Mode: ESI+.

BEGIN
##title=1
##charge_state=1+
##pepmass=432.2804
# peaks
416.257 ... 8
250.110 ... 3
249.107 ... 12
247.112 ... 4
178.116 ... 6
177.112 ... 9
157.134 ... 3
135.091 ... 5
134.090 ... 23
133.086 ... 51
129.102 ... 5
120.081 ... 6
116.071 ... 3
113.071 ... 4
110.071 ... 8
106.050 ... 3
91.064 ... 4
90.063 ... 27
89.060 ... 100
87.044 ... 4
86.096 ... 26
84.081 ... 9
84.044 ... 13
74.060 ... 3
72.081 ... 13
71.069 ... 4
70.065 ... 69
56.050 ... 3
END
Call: Ion formula C18H42NO10+; adduct and structure open. Class: Organooxygen compounds. Confidence 1.00. tR 2.5 min.
Assigned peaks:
89.060: C4H9O2+
133.086: C6H13O3+
177.112: C8H17O4+

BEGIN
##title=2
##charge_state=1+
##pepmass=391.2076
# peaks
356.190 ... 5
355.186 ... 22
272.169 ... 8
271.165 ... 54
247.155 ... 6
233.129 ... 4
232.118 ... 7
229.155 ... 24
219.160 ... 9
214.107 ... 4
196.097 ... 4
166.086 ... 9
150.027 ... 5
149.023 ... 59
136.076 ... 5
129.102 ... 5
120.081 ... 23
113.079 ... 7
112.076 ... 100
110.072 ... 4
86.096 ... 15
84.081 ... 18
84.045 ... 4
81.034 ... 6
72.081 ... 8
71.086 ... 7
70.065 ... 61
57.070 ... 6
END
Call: Ion C17H31N2O8+, likely [M+H]+ of C17H30N2O8; structure open. Confidence 0.91. tR 2.5 min.
Assigned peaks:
57.070: C4H9+
70.065: C4H8N+
71.086: C5H11+
72.081: C4H10N+
81.034: C5H5O+
84.045: C4H6NO+
84.081: C5H10N+
86.096: C5H12N+
112.076: C6H10NO+
120.081: C8H10N+
129.102: C6H13N2O+
136.076: C8H10NO+
149.023: C8H5O3+
166.086: C9H12NO2+
229.155: C11H21N2O3+ (C6H10O5 lost)
232.118: C10H18NO5+ (C7H13NO3 lost)
271.165: C13H23N2O4+ (C4H8O4 lost)
355.186: C17H27N2O6+ (2 H2O lost)

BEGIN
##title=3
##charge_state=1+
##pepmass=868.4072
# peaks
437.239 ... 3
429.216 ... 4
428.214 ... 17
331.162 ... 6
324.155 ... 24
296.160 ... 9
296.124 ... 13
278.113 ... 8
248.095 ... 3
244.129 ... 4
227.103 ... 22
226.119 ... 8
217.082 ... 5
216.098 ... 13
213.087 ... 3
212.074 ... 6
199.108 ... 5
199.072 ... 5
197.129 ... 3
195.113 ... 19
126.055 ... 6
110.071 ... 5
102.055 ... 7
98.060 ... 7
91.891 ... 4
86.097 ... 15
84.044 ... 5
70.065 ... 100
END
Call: Ion formula C37H58N9O15+; adduct and structure open. Confidence 0.90. tR 2.5 min.
Assigned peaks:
70.065: C4H8N+
84.044: C4H6NO+
86.097: C5H12N+
98.060: C5H8NO+
102.055: C4H8NO2+
110.071: C5H8N3+
126.055: C6H8NO2+
195.113: C10H15N2O2+
199.108: C9H15N2O3+
216.098: C8H14N3O4+
217.082: C8H13N2O5+
226.119: C10H16N3O3+
227.103: C10H15N2O4+
244.129: C10H18N3O4+
278.113: C13H16N3O4+
296.124: C13H18N3O5+
296.160: C14H22N3O4+
324.155: C15H22N3O5+

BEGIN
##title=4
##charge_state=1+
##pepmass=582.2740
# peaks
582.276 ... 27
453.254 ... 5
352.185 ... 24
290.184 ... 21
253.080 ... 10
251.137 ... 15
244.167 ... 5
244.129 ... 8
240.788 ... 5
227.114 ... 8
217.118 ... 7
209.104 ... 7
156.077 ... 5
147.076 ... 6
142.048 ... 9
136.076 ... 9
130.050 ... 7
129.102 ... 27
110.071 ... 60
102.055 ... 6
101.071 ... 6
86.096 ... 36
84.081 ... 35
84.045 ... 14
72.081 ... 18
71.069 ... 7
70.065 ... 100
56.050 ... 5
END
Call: Ion C24H41N5NaO10+, likely [M+Na]+ of C24H41N5O10; structure open. Class: Polypeptides. This ion alone may not settle the call. Confidence 0.93. tR 2.2 min.
Assigned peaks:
56.050: C3H6N+
70.065: C4H8N+
72.081: C4H10N+
84.045: C4H6NO+
84.081: C5H10N+
86.096: C5H12N+
101.071: C4H9N2O+
102.055: C4H8NO2+
110.071: C5H8N3+
129.102: C6H13N2O+
130.050: C5H8NO3+
136.076: C8H10NO+
142.048: C4H9NNaO3+
147.076: C5H11N2O3+
156.077: C6H10N3O2+
209.104: C9H13N4O2+
217.118: C9H17N2O4+
227.114: C9H15N4O3+
244.129: C10H18N3O4+
244.167: C14H23NNaO+
251.137: C11H20N2NaO3+
253.080: C9H14N2NaO5+
290.184: C14H25N3NaO2+
352.185: C15H27N3NaO5+
582.276: C24H41N5NaO10+ precursor

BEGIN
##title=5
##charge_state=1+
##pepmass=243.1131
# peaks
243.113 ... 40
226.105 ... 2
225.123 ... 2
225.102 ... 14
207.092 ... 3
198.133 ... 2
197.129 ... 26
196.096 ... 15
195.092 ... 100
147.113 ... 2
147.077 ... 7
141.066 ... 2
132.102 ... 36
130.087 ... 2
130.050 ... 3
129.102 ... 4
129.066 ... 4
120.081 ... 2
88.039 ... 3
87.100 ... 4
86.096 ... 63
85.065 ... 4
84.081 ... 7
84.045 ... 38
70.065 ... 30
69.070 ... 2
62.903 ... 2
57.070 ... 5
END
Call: Best ion formula, uncertain: C14H15N2O2+. Confidence 0.69. tR 2.5 min.
Assigned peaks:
57.070: C4H9+ (C10H6N2O2 lost)
70.065: C4H8N+ (C10H7NO2 lost)
84.045: C4H6NO+ (C10H9NO lost)
84.081: C5H10N+ (C9H5NO2 lost)
85.065: C5H9O+ (C9H6N2O lost)
195.092: C13H11N2+ (CH4O2 lost)
225.102: C14H13N2O+ (H2O lost)
243.113: C14H15N2O2+ precursor

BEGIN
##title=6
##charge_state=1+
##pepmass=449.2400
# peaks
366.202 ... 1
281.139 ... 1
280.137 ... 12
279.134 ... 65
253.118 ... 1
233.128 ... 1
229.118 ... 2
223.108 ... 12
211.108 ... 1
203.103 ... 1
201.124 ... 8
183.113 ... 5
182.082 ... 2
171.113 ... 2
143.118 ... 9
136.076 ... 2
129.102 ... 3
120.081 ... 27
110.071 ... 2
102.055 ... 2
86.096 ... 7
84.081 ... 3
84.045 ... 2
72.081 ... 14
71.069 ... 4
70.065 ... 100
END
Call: Ion C22H33N4O6+, likely [M+H]+ of C22H32N4O6; structure open. Class: Polypeptides. Confidence 0.99. tR 2.2 min.
Assigned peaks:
70.065: C4H8N+
72.081: C4H10N+
86.096: C5H12N+
120.081: C8H10N+
143.118: C7H15N2O+
183.113: C9H15N2O2+
201.124: C9H17N2O3+
223.108: C11H15N2O3+
279.134: C14H19N2O4+ (C8H14N2O2 lost)

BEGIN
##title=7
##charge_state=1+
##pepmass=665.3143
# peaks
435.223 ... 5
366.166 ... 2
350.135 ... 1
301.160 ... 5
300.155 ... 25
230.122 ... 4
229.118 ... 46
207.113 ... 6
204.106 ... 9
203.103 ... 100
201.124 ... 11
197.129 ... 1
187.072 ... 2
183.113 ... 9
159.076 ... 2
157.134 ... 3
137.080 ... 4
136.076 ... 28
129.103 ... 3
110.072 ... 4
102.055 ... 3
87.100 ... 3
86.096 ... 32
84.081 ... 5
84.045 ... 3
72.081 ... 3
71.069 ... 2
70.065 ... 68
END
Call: Ion C30H45N6O11+, likely [M+H]+ of C30H44N6O11; structure open. Class: Polypeptides. Confidence 0.99. tR 2.3 min.
Ranked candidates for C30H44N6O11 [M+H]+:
CC(C)CC(N)C(=O)NC(CC(=O)O)C(=O)NC(C)C(=O)NC(Cc1ccc(O)cc1)C(=O)N1CCCC1C(=O)NC(CO)C(=O)O (in silico) (14%)
none of these (86%)
Assigned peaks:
70.065: C4H8N+
84.081: C5H10N+
86.096: C5H12N+
136.076: C8H10NO+
183.113: C9H15N2O2+
201.124: C9H17N2O3+
203.103: C8H15N2O4+
207.113: C11H15N2O2+
229.118: C10H17N2O4+
300.155: C13H22N3O5+

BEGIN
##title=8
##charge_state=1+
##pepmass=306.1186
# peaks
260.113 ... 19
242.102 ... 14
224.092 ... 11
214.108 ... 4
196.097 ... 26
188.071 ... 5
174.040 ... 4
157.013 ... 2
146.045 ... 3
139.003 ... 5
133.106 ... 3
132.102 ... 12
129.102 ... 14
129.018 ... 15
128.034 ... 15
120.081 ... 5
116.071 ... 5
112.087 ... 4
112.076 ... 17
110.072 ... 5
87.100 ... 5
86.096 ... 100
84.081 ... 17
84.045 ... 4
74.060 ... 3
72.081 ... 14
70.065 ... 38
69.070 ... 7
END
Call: Ion formula C12H20NO8+; adduct and structure open. Class: Carboxylic acids and derivatives. Confidence 1.00. tR 2.3 min.
Assigned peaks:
69.070: C5H9+
70.065: C4H8N+
72.081: C4H10N+
84.045: C4H6NO+
84.081: C5H10N+
86.096: C5H12N+
112.076: C6H10NO+ (C6H10O7 lost)
116.071: C5H10NO2+ (C7H10O6 lost)
120.081: C8H10N+ (C4H10O8 lost)
128.034: C5H6NO3+ (C7H14O5 lost)
129.018: C5H5O4+ (C7H15NO4 lost)
132.102: C6H14NO2+ (C6H6O6 lost)
174.040: C6H8NO5+ (C6H12O3 lost)
188.071: C11H10NO2+ (CH10O6 lost)
196.097: C10H14NO3+ (C2H6O5 lost)
214.108: C10H16NO4+ (C2H4O4 lost)
224.092: C11H14NO4+ (CH6O4 lost)
242.102: C11H16NO5+ (CH2O2 + H2O lost)
260.113: C11H18NO6+ (CH2O2 lost)

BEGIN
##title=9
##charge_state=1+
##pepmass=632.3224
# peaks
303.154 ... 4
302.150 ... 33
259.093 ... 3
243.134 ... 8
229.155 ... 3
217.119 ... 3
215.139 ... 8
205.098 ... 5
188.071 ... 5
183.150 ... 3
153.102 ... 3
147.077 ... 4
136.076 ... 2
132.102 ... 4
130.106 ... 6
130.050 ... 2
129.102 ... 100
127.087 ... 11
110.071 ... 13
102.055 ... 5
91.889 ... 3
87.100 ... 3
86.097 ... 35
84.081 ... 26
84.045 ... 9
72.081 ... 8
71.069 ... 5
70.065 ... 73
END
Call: Ion formula C30H46N7O6S+; adduct and structure open. Class: Polypeptides. Confidence 0.99. tR 2.5 min.
Assigned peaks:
70.065: C4H8N+
72.081: C4H10N+
84.045: C4H6NO+
84.081: C5H10N+
86.097: C5H12N+
102.055: C4H8NO2+
110.071: C5H8N3+
127.087: C6H11N2O+
129.102: C6H13N2O+
132.102: C6H14NO2+
205.098: C11H13N2O2+
215.139: C10H19N2O3+
243.134: C11H19N2O4+

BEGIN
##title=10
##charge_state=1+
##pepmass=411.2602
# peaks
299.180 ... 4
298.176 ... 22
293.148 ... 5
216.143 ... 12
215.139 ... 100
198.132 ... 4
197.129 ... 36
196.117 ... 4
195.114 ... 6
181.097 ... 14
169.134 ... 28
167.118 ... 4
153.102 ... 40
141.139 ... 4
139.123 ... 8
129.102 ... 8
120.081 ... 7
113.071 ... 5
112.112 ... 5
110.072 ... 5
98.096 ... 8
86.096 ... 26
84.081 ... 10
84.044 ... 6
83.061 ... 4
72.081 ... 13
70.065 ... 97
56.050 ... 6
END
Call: Ion C20H35N4O5+, likely [M+H]+ of C20H34N4O5; structure open. Class: Polypeptides. Confidence 0.96. tR 2.5 min.
Assigned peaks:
56.050: C3H6N+
70.065: C4H8N+
72.081: C4H10N+
83.061: C4H7N2+
84.044: C4H6NO+
84.081: C5H10N+
86.096: C5H12N+
98.096: C6H12N+
110.072: C5H8N3+
112.112: C7H14N+
113.071: C5H9N2O+
120.081: C8H10N+
129.102: C6H13N2O+
139.123: C8H15N2+
141.139: C8H17N2+
153.102: C8H13N2O+
169.134: C9H17N2O+
181.097: C9H13N2O2+
195.114: C10H15N2O2+
197.129: C10H17N2O2+
215.139: C10H19N2O3+ (C10H16N2O2 lost)
298.176: C14H24N3O4+ (C6H11NO lost)

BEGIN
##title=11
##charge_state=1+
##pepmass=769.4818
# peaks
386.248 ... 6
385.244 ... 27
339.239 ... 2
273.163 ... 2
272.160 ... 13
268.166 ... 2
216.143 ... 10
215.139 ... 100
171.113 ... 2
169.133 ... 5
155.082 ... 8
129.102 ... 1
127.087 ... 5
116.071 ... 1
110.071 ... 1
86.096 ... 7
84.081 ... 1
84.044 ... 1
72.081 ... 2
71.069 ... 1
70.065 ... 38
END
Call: Ion formula C36H65N8O10+; adduct and structure open. Confidence 0.99. tR 2.4 min.
Ranked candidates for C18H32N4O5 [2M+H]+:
CC(C)CC(N)C(=O)NCC(=O)N1CCCC1C(=O)NC(C(=O)O)C(C)C (in silico) (11%)
CCC(C)C(N)C(=O)NCC(=O)N1CCCC1C(=O)NC(C(=O)O)C(C)C (in silico) (9%)
none of these (80%)
Assigned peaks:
70.065: C4H8N+
86.096: C5H12N+
127.087: C6H11N2O+
155.082: C7H11N2O2+
169.133: C9H17N2O+
215.139: C10H19N2O3+
272.160: C12H22N3O4+

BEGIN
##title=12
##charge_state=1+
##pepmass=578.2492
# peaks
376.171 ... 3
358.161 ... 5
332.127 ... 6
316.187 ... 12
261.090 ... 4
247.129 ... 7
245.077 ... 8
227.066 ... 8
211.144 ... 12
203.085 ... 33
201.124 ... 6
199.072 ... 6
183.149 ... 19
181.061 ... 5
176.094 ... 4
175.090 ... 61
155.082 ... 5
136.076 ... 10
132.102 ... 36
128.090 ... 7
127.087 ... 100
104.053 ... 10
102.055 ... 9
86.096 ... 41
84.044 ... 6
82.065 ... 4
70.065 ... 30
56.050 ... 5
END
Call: Ion C23H40N5O10S+, likely [M+H]+ of C23H39N5O10S; structure open. Class: Carboxylic acids and derivatives. Confidence 0.98. tR 2.4 min.
Ranked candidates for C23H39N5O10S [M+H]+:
CCC(C)C(NC(=O)C(CC(=O)O)NC(=O)C(CCC(=O)O)NC(=O)C(CCSC)NC(=O)C(C)N)C(=O)O (in silico) (10%)
none of these (90%)
Assigned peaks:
56.050: C3H6N+
70.065: C4H8N+
82.065: C5H8N+
84.044: C4H6NO+
86.096: C5H12N+
102.055: C4H8NO2+
104.053: C4H10NS+
127.087: C6H11N2O+
132.102: C6H14NO2+
136.076: C8H10NO+
155.082: C7H11N2O2+
175.090: C7H15N2OS+
181.061: C8H9N2O3+
183.149: C10H19N2O+
199.072: C8H11N2O4+
201.124: C9H17N2O3+
211.144: C11H19N2O2+
227.066: C9H11N2O5+
245.077: C9H13N2O6+
247.129: C10H19N2O5+
316.187: C14H26N3O5+
332.127: C13H22N3O5S+
358.161: C15H24N3O7+

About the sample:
Organism: Lactobacillus gasseri
Acquired on: Q Exactive
Preparation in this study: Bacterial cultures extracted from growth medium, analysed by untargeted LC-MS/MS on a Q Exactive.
Run details: strain: G000014425 | Lactobacillus gasseri ATCC 33323 = JCM 1131
Project: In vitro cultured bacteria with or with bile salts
